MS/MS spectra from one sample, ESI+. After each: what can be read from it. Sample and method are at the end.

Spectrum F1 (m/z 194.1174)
strong (>30%): 135.044 [C8H7O2+ loss of C3H9N] 194.117 [precursor]
medium (5-30%): 89.061 136.047
weak (<5%): 81.071 93.071 107.051 107.087 109.959 113.964 121.102 131.976 133.088 149.963 153.115 177.165
Assignment: Composition C11H16NO2+; not identified further. Estimated probability 0.99. Retention 352 s.

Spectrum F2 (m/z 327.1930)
strong (>30%): 327.193 [precursor]
weak (<5%): 81.071 89.061 95.017 97.102 [C7H13+] 97.975 98.985 123.082 [C8H11O+] 217.111 240.913
Assignment: Composition C19H28NaO3+; not identified further. Another ion of the same compound would help confirm this. Estimated probability 0.96. Retention 353 s.

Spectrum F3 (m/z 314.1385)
strong (>30%): 268.096 [C16H14NO3+ loss of C2H6O] 286.107 [C16H16NO4+ loss of C2H4]
medium (5-30%): 149.060 [C9H9O2+] 268.069 269.100 287.110
weak (<5%): 187.114 279.236 286.078 297.188 314.142 [precursor]
Assignment: Best structure, with high confidence: Coumarin 314, CCOC(=O)c1cc2cc3c4c(c2oc1=O)CCCN4CCC3 (C18H19NO4, [M+H]+). Class: Coumarins and derivatives. Estimated probability 0.94. Retention 351 s.
Possible structures for C18H19NO4 [M+H]+ (probability): Coumarin 314, CCOC(=O)c1cc2cc3c4c(c2oc1=O)CCCN4CCC3 (94%); none of these (6%)

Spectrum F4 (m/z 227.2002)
strong (>30%): 81.071 [C6H9+] 83.086 [C6H11+] 90.978 95.086 [C7H11+] 109.101 [C8H13+] 135.119 227.200 [precursor]
medium (5-30%): 79.055 [C6H7+] 84.961 85.066 [C5H9O+] 93.071 [C7H9+] 97.103 99.082 107.087 [C8H11+] 111.118 [C8H15+] 121.103 123.118 [C9H15+] 125.097 [C8H13O+] 137.134 146.963 149.133 [C11H17+ loss of C3H10O2] 159.009 162.009 163.942 177.020 181.952 186.958 191.182
Assignment: Likely formula C14H26O2 ([M+H]+, ion C14H27O2+). Estimated probability 0.96. Retention 346 s.

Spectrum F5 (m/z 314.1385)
strong (>30%): 268.097 [C16H14NO3+ loss of C2H6O] 286.107 [C16H16NO4+ loss of C2H4]
medium (5-30%): 149.060 [C9H9O2+] 269.100 287.110
weak (<5%): 105.035 212.110 268.057 286.077 297.190
Assignment: Best structure, with high confidence: Coumarin 314, CCOC(=O)c1cc2cc3c4c(c2oc1=O)CCCN4CCC3 (C18H19NO4, [M+H]+). Class: Coumarins and derivatives. Estimated probability 0.95. Retention 340 s.
Possible structures for C18H19NO4 [M+H]+ (probability): Coumarin 314, CCOC(=O)c1cc2cc3c4c(c2oc1=O)CCCN4CCC3 (95%); none of these (5%)

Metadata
MS platform: Q Exactive
Study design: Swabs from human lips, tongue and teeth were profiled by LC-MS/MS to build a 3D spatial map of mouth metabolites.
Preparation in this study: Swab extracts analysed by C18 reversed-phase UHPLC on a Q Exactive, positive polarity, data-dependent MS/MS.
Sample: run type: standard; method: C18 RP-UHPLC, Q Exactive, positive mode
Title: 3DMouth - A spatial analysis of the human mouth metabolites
